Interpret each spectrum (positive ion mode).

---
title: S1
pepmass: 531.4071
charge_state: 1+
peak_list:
  531.406: 1.00  # precursor
  346.210: 0.07
  345.208: 0.49  # C18H33O4S+ (loss of C12H26O)
  291.197: 0.25  # C15H31O3S+
  273.187: 0.26  # C15H29O2S+
  241.215: 0.04  # C15H29O2+
  169.195: 0.09  # C12H25+
  167.182: 0.03
  127.148: 0.04
  123.010: 0.23  # C3H7O3S+
  113.130: 0.05
  111.116: 0.10  # C8H15+
  105.000: 0.84  # C3H5O2S+
  99.115: 0.04
  97.100: 0.07  # C7H13+
  85.101: 0.07  # C6H13+
  73.028: 0.03  # C3H5O2+
  71.087: 0.03
Call: C30H58O5S, [M+H]+, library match (level 2). SMILES CCCCCCCCCCCCOC(=O)CCSCCC(=O)OCCCCCCC(O)CCCCC Branching and double-bond position are not determined by this spectrum. Compound class: Organic acids and derivatives > Carboxylic acids and derivatives. tR 1007 s.

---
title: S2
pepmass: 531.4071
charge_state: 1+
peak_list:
  531.405: 1.00  # precursor
  363.217: 0.04  # C18H35O5S+ (loss of C12H24)
  346.212: 0.05
  345.208: 0.55  # C18H33O4S+ (loss of C12H26O)
  291.195: 0.24
  273.186: 0.24  # C15H29O2S+
  241.214: 0.06  # C15H29O2+
  169.192: 0.11
  167.176: 0.05
  123.011: 0.19  # C3H7O3S+
  113.132: 0.06  # C8H17+
  111.116: 0.10  # C8H15+
  106.003: 0.04
  105.000: 0.77  # C3H5O2S+
  99.117: 0.05  # C7H15+
  97.100: 0.10  # C7H13+
  85.103: 0.11
  71.087: 0.06
Call: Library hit: CCCCCCCCCCCCOC(=O)CCSCCC(=O)OCCCCCCC(O)CCCCC; C30H58O5S; [M+H]+. The spectrum does not place double bonds or branches. tR 1009 s.

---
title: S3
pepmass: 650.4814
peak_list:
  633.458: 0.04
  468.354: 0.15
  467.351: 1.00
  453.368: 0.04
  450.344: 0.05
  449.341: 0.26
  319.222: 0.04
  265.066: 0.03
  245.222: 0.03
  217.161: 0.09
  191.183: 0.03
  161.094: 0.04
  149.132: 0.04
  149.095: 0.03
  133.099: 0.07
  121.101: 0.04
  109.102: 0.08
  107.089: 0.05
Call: Unknown. tR 1034 s.

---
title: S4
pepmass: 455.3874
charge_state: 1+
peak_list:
  455.388: 1.00  # precursor
  437.382: 0.16
  437.350: 0.08
  191.178: 0.20  # C14H23+
  190.170: 0.09  # C14H22+•
  189.163: 0.72  # C14H21+
  187.150: 0.07
  177.163: 0.25  # C13H21+
  175.151: 0.09
  165.129: 0.15
  163.149: 0.18
  161.130: 0.13
  135.115: 0.16  # C10H15+
  123.115: 0.09  # C9H15+
  121.100: 0.14
  109.103: 0.08
  107.086: 0.07
  95.084: 0.14  # C7H11+
Call: Composition C31H51O2+; not identified further. tR 1035 s.
Possible structures for C31H50O2 [M+H]+ (probability): CC(=O)C12CCC(C)C(C)C1C1=CCC3C4(C)CCC(O)C(C)(C)C4CCC3(C)C1(C)CC2, p=0.18; C=C(C)C1CCC2(C(C)=O)CCC3(C)C(CCC4C5(C)CCC(O)C(C)(C)C5CCC43C)C12, p=0.15; CC(=O)C12CCC(C)(C)CC1C1=CCC3C4(C)CCC(O)C(C)(C)C4CCC3(C)C1(C)CC2, p=0.10; none of these, p=0.57

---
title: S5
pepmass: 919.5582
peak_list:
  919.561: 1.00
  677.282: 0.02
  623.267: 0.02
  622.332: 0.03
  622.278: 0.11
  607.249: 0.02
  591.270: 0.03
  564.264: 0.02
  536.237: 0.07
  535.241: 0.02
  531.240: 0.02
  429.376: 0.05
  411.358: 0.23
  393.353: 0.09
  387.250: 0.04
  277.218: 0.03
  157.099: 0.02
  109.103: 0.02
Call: No annotation. tR 1043 s.

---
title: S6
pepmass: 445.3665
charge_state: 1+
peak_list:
  445.366: 0.11  # precursor
  427.377: 0.01
  166.055: 0.07
  165.054: 1.00  # C9H9O3+
  148.045: 0.03
  147.043: 0.58  # C9H7O2+
  119.049: 0.02
  85.100: 0.02
Call: Ion C29H49O3+, likely [M+H]+ of C29H48O3; structure open. Class: Cinnamic acids and derivatives. tR 1054 s.
Possible structures for C29H48O3 [M+H]+ (probability): icosyl (E)-3-(4-hydroxyphenyl)prop-2-enoate, CCCCCCCCCCCCCCCCCCCCOC(=O)C=Cc1ccc(O)cc1, p=0.49; none of these, p=0.51

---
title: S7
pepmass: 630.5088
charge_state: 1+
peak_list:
  613.481: 0.08  # C39H65O5+ (loss of NH3)
  595.469: 0.10  # C39H63O4+ (loss of H2O + NH3)
  337.271: 0.05  # C21H37O3+
  336.258: 0.14
  335.255: 1.00  # C21H35O3+
  261.219: 0.16  # C18H29O+
  259.207: 0.03
  245.136: 0.04  # C12H21O5+
  227.128: 0.06
  149.096: 0.04
  137.132: 0.04
  135.116: 0.06  # C10H15+
  109.100: 0.07  # C8H13+
  107.086: 0.04
  105.070: 0.04
  95.085: 0.06  # C7H11+
  93.069: 0.05  # C7H9+
  81.069: 0.04  # C6H9+
Call: Fragments are those of a diacylglycerol. Mass fits DG 18:3_18:3, C39H64O5, as [M+NH4]+. tR 1059 s.

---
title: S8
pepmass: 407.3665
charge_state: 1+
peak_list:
  407.363: 1.00  # precursor
  325.287: 0.09  # C24H37+ (loss of C6H10)
  229.196: 0.16
  217.194: 0.65  # C16H25+ (loss of C14H22)
  203.180: 0.30
  201.159: 0.08
  191.179: 0.24  # C14H23+
  189.162: 0.28  # C14H21+
  177.160: 0.08
  173.132: 0.08  # C13H17+
  163.147: 0.09  # C12H19+
  149.131: 0.09  # C11H17+
  147.115: 0.18
  135.115: 0.14
  123.116: 0.15  # C9H15+
  121.102: 0.10
  109.100: 0.56  # C8H13+
  95.085: 0.13  # C7H11+
Call: Composition C30H47+; not identified further. tR 1063 s.
Possible structures for C30H50O2 [M+H-2H2O]+ (probability): Betulin, C=C(C)C1CCC2(CO)CCC3(C)C(CCC4C5(C)CCC(O)C(C)(C)C5CCC43C)C12, p=0.13; none of these, p=0.87

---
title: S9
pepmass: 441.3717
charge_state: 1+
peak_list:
  441.372: 1.00  # precursor
  423.361: 0.20  # C30H47O+ (loss of H2O)
  407.365: 0.13
  217.194: 0.20  # C16H25+
  205.194: 0.11  # C15H25+
  203.177: 0.24  # C15H23+
  191.177: 0.37  # C14H23+
  189.162: 0.18  # C14H21+
  161.130: 0.13
  159.116: 0.12  # C12H15+
  149.132: 0.17  # C11H17+
  147.117: 0.12  # C11H15+
  137.131: 0.26  # C10H17+
  135.117: 0.18  # C10H15+
  121.100: 0.15
  109.101: 0.20  # C8H13+
  107.085: 0.17  # C8H11+
  95.085: 0.15  # C7H11+
Call: Composition C30H49O2+; not identified further. Class: Prenol lipids. tR 1068 s.

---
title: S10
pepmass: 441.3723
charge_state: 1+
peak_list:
  441.368: 0.92  # precursor
  425.375: 0.76
  407.364: 0.45
  245.224: 1.00  # C18H29+ (loss of C12H20O2)
  217.192: 0.14
  203.178: 0.26  # C15H23+
  201.162: 0.13  # C15H21+
  191.178: 0.29  # C14H23+
  189.161: 0.13
  161.133: 0.20
  149.132: 0.17  # C11H17+
  147.117: 0.14  # C11H15+
  135.117: 0.25  # C10H15+
  133.100: 0.14  # C10H13+
  121.100: 0.19
  109.100: 0.23  # C8H13+
  107.084: 0.12
  95.085: 0.18  # C7H11+
Call: Composition C30H49O2+; not identified further. tR 1076 s.

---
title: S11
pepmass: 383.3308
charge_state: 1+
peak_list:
  383.328: 1.00  # precursor
  365.318: 0.38  # C27H41+ (loss of H2O)
  217.193: 0.13
  205.192: 0.10
  203.177: 0.36  # C15H23+ (loss of C12H20O)
  191.178: 0.27  # C14H23+ (loss of C13H20O)
  189.160: 0.13
  187.146: 0.10  # C14H19+ (loss of C13H24O)
  179.141: 0.09  # C12H19O+
  175.147: 0.15  # C13H19+
  173.131: 0.09  # C13H17+
  163.147: 0.20  # C12H19+
  161.131: 0.35
  149.131: 0.19  # C11H17+
  147.116: 0.16  # C11H15+
  135.115: 0.14  # C10H15+
  109.100: 0.10  # C8H13+
  95.085: 0.12  # C7H11+
Call: Composition C27H43O+; not identified further. tR 1079 s.

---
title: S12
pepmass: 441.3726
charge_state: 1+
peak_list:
  441.370: 1.00  # precursor
  425.374: 0.21
  423.358: 0.21  # C30H47O+ (loss of H2O)
  407.363: 0.17
  245.224: 0.26
  217.191: 0.15
  203.178: 0.32  # C15H23+
  191.178: 0.36  # C14H23+
  175.146: 0.11  # C13H19+
  161.131: 0.19
  159.114: 0.12
  149.131: 0.18  # C11H17+
  147.115: 0.17  # C11H15+
  135.115: 0.21  # C10H15+
  121.100: 0.17
  109.100: 0.19  # C8H13+
  107.084: 0.12  # C8H11+
  95.084: 0.15  # C7H11+
Call: Composition C30H49O2+; not identified further. Class: Prenol lipids. tR 1080 s.

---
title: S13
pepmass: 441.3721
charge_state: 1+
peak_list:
  441.370: 1.00  # precursor
  425.373: 0.13
  423.359: 0.23  # C30H47O+ (loss of H2O)
  407.362: 0.14
  217.193: 0.15  # C16H25+
  205.192: 0.11
  203.178: 0.33  # C15H23+
  191.178: 0.35  # C14H23+
  189.161: 0.12
  163.146: 0.12  # C12H19+
  161.131: 0.19
  149.130: 0.17
  147.115: 0.19  # C11H15+
  135.115: 0.20
  121.099: 0.17
  109.100: 0.15  # C8H13+
  107.084: 0.14  # C8H11+
  95.085: 0.16  # C7H11+
Call: Composition C30H49O2+; not identified further. tR 1081 s.

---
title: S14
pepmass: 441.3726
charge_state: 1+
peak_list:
  441.369: 1.00  # precursor
  425.376: 0.14
  423.356: 0.21
  407.365: 0.15
  325.288: 0.14
  217.192: 0.18
  203.177: 0.35  # C15H23+
  191.178: 0.39  # C14H23+
  175.146: 0.14  # C13H19+
  163.146: 0.14
  161.132: 0.19
  159.115: 0.14  # C12H15+
  149.131: 0.19  # C11H17+
  147.116: 0.23  # C11H15+
  135.115: 0.23  # C10H15+
  121.099: 0.17
  109.100: 0.18  # C8H13+
  95.084: 0.17  # C7H11+
Call: Composition C30H49O2+; not identified further. Class: Prenol lipids. tR 1082 s.

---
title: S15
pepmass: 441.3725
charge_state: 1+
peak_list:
  441.369: 1.00  # precursor
  425.373: 0.22
  423.361: 0.17  # C30H47O+ (loss of H2O)
  407.419: 0.18
  407.362: 0.20
  217.193: 0.16  # C16H25+
  203.178: 0.39  # C15H23+
  191.178: 0.38  # C14H23+
  189.163: 0.16  # C14H21+
  177.161: 0.18
  163.146: 0.15
  161.132: 0.18
  159.115: 0.15
  149.131: 0.21  # C11H17+
  135.116: 0.18  # C10H15+
  121.100: 0.17
  109.100: 0.21  # C8H13+
  95.085: 0.22  # C7H11+
Call: Composition C30H49O2+; not identified further. Class: Prenol lipids. tR 1084 s.

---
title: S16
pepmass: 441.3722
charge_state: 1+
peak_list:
  441.369: 1.00  # precursor
  425.433: 0.14
  425.373: 0.13
  423.359: 0.21  # C30H47O+ (loss of H2O)
  407.420: 0.23
  217.193: 0.15
  203.177: 0.36  # C15H23+
  191.177: 0.29
  189.162: 0.12  # C14H21+
  177.163: 0.15  # C13H21+
  161.131: 0.23
  149.131: 0.21  # C11H17+
  147.116: 0.21  # C11H15+
  135.115: 0.24  # C10H15+
  121.099: 0.17
  109.101: 0.22  # C8H13+
  107.084: 0.13  # C8H11+
  95.084: 0.18  # C7H11+
Call: Composition C30H49O2+; not identified further. Class: Prenol lipids. tR 1085 s.

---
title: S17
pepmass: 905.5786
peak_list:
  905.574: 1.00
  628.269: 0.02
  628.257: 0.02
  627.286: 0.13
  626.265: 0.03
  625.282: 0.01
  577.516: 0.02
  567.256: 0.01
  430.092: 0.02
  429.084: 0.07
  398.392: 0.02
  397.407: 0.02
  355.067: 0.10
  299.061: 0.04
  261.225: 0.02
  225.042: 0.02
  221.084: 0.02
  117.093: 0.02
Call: No confident match or formula. tR 1085 s.

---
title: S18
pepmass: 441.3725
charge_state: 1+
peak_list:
  441.368: 1.00  # precursor
  425.432: 0.16
  423.359: 0.18  # C30H47O+ (loss of H2O)
  407.420: 0.29
  217.193: 0.19  # C16H25+
  203.178: 0.43  # C15H23+
  191.179: 0.31  # C14H23+
  175.147: 0.13  # C13H19+
  161.131: 0.18
  159.115: 0.14  # C12H15+
  149.131: 0.20  # C11H17+
  147.115: 0.17  # C11H15+
  135.115: 0.25  # C10H15+
  133.100: 0.13  # C10H13+
  121.100: 0.20
  109.100: 0.19  # C8H13+
  107.084: 0.15  # C8H11+
  95.085: 0.18  # C7H11+
Call: Composition C30H49O2+; not identified further. Class: Prenol lipids. tR 1086 s.

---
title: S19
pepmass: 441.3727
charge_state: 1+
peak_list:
  441.369: 1.00  # precursor
  425.430: 0.16
  423.359: 0.13  # C30H47O+ (loss of H2O)
  407.422: 0.30
  217.194: 0.15  # C16H25+
  203.177: 0.37  # C15H23+
  191.177: 0.38  # C14H23+
  189.161: 0.13
  175.146: 0.13  # C13H19+
  161.131: 0.21
  159.116: 0.15  # C12H15+
  149.131: 0.22  # C11H17+
  147.114: 0.24
  135.116: 0.22  # C10H15+
  121.100: 0.19
  109.100: 0.18  # C8H13+
  107.085: 0.17  # C8H11+
  95.085: 0.18  # C7H11+
Call: Composition C30H49O2+; not identified further. tR 1087 s.

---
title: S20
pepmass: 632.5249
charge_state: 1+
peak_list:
  615.496: 0.30  # C39H67O5+ (loss of NH3)
  598.493: 0.20
  597.487: 1.00
  339.282: 0.11
  338.277: 0.15
  337.270: 0.93  # C21H37O3+
  335.257: 0.80  # C21H35O3+
  263.234: 0.13
  261.219: 0.26  # C18H29O+
  243.212: 0.10
  163.148: 0.14
  161.131: 0.12
  149.132: 0.09  # C11H17+
  135.114: 0.11
  123.121: 0.13
  121.103: 0.11
  109.098: 0.09
  95.086: 0.10
Call: Lipid: DG 18:2_18:3 (C39H66O5, [M+NH4]+). Double-bond positions are not determined. tR 1092 s.

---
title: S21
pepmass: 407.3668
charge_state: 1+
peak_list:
  407.365: 1.00  # precursor
  241.194: 0.09  # C18H25+ (loss of C12H22)
  229.193: 0.24  # C17H25+ (loss of C13H22)
  217.194: 0.10  # C16H25+ (loss of C14H22)
  203.178: 0.24  # C15H23+
  201.161: 0.08
  191.179: 0.07  # C14H23+
  189.162: 0.07  # C14H21+
  187.147: 0.07  # C14H19+
  177.163: 0.07  # C13H21+
  175.148: 0.07  # C13H19+
  161.131: 0.07
  149.131: 0.06  # C11H17+
  147.116: 0.07  # C11H15+
  135.117: 0.06  # C10H15+
  123.116: 0.08  # C9H15+
  109.100: 0.14  # C8H13+
  95.086: 0.07  # C7H11+
Call: Composition C30H47+; not identified further. May be an in-source fragment. tR 1093 s.

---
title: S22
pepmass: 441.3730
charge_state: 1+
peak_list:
  441.369: 1.00  # precursor
  423.357: 0.16
  407.363: 0.22
  325.285: 0.26
  217.192: 0.13
  205.193: 0.15  # C15H25+
  203.178: 0.31  # C15H23+
  191.177: 0.24
  189.162: 0.13  # C14H21+
  161.131: 0.14
  149.130: 0.20
  147.115: 0.15
  137.131: 0.14  # C10H17+
  135.115: 0.21
  121.100: 0.13
  109.101: 0.17  # C8H13+
  107.085: 0.14  # C8H11+
  95.085: 0.16  # C7H11+
Call: Composition C30H49O2+; not identified further. Class: Prenol lipids. tR 1095 s.

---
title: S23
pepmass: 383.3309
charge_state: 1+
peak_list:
  383.329: 1.00  # precursor
  365.318: 0.59  # C27H41+ (loss of H2O)
  217.195: 0.14  # C16H25+ (loss of C11H18O)
  203.179: 0.43  # C15H23+ (loss of C12H20O)
  201.164: 0.12
  191.177: 0.57  # C14H23+ (loss of C13H20O)
  189.162: 0.18  # C14H21+ (loss of C13H22O)
  187.147: 0.14  # C14H19+ (loss of C13H24O)
  175.148: 0.31
  173.135: 0.14
  163.147: 0.32  # C12H19+
  161.131: 0.42
  159.113: 0.11
  149.130: 0.26
  147.115: 0.25
  135.118: 0.26
  121.101: 0.14
  119.083: 0.13
Call: Composition C27H43O+; not identified further. tR 1096 s.

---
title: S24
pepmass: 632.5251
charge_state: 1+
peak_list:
  615.499: 0.15
  597.488: 0.20
  396.370: 0.06
  338.278: 0.12
  337.274: 1.00  # C24H35N+•
  336.259: 0.09
  335.258: 0.94  # C24H33N+•
  263.235: 0.07  # C18H31O+
  261.220: 0.22  # C18H29O+
  245.224: 0.04  # C18H29+
  243.211: 0.05
  219.136: 0.07  # C14H19O2+
  149.134: 0.06
  135.116: 0.08  # C10H15+
  121.100: 0.05
  109.100: 0.06  # C8H13+
  107.086: 0.05
  95.085: 0.07  # C7H11+
Call: Composition C39H70NO5+; not identified further. Class: Glycerolipids. tR 1097 s.

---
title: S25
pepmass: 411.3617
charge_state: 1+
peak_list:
  411.362: 1.00  # precursor
  394.360: 0.10
  393.352: 0.34
  383.366: 0.08  # C28H47+ (loss of CO)
  317.283: 0.37  # C22H37O+ (loss of C7H10)
  299.269: 0.09
  203.178: 0.11  # C15H23+
  201.163: 0.10  # C15H21+
  163.148: 0.09  # C12H19+
  157.100: 0.10  # C12H13+
  147.117: 0.10
  145.099: 0.09
  135.116: 0.16  # C10H15+
  133.100: 0.10  # C10H13+
  121.101: 0.08
  105.071: 0.08
  95.086: 0.09  # C7H11+
  81.071: 0.12
Call: Composition C29H47O+; not identified further. tR 1097 s.

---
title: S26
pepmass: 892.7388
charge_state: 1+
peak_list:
  892.732: 0.29  # precursor
  875.715: 0.11
  599.502: 0.08
  598.490: 0.31
  597.484: 1.00  # C39H65O4+
  596.469: 0.09
  595.472: 0.61
  337.275: 0.11  # C24H35N+•
  335.265: 0.10
  317.247: 0.08
  263.233: 0.11
  261.222: 0.31
  259.206: 0.09
  159.115: 0.09  # C12H15+
  149.131: 0.07  # C11H17+
  121.099: 0.12
  109.104: 0.08
  81.070: 0.08  # C6H9+
Call: triacylglycerol; TG 54:8; C57H94O6; [M+NH4]+. tR 1100 s.

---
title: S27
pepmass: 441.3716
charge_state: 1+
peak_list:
  441.369: 1.00  # precursor
  407.367: 0.21
  325.287: 0.22  # C24H37+ (loss of C6H12O2)
  217.194: 0.22  # C16H25+
  203.178: 0.40  # C15H23+
  201.162: 0.14  # C15H21+
  191.179: 0.71  # C14H23+
  189.162: 0.19  # C14H21+
  175.147: 0.14  # C13H19+
  161.131: 0.23
  149.132: 0.18  # C11H17+
  147.116: 0.18  # C11H15+
  135.116: 0.27  # C10H15+
  123.116: 0.12  # C9H15+
  121.099: 0.13
  109.100: 0.24  # C8H13+
  107.085: 0.13  # C8H11+
  95.085: 0.15  # C7H11+
Call: Composition C30H49O2+; not identified further. Class: Prenol lipids. tR 1102 s.

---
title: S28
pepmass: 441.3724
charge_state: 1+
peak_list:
  441.369: 1.00  # precursor
  407.365: 0.18
  325.285: 0.24
  217.193: 0.22
  203.178: 0.32  # C15H23+
  201.161: 0.13
  191.177: 0.79  # C14H23+
  189.163: 0.20  # C14H21+
  175.147: 0.17  # C13H19+
  161.130: 0.19
  149.130: 0.15
  147.116: 0.15  # C11H15+
  137.130: 0.13
  135.116: 0.24  # C10H15+
  133.100: 0.13  # C10H13+
  121.100: 0.16
  109.100: 0.13  # C8H13+
  95.084: 0.16  # C7H11+
Call: Composition C30H49O2+; not identified further. Class: Prenol lipids. tR 1103 s.

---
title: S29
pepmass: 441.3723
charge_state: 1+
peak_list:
  441.369: 1.00  # precursor
  407.365: 0.17
  325.284: 0.24
  217.194: 0.23  # C16H25+
  203.177: 0.31  # C15H23+
  191.178: 0.92  # C14H23+
  189.165: 0.17
  175.147: 0.13  # C13H19+
  163.148: 0.11  # C12H19+
  161.132: 0.20
  149.132: 0.14  # C11H17+
  147.115: 0.20  # C11H15+
  135.115: 0.29  # C10H15+
  123.116: 0.13  # C9H15+
  121.100: 0.15
  119.085: 0.11  # C9H11+
  109.100: 0.21  # C8H13+
  95.084: 0.20  # C7H11+
Call: Composition C30H49O2+; not identified further. Class: Prenol lipids. tR 1104 s.

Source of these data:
Sample origin: Euphorbia acanthothamnos
Mass spectrometer: maXis
Sample: setting: botanical garden greenhouse; method: LC-MS/MS reverse phase C18, ESI positive, qTOF maXis II; material: whole plant, pooled specimens; extract: ethyl acetate then acetonitrile
Project: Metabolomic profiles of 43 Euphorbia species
Tags: Euphorbia, LC-MS
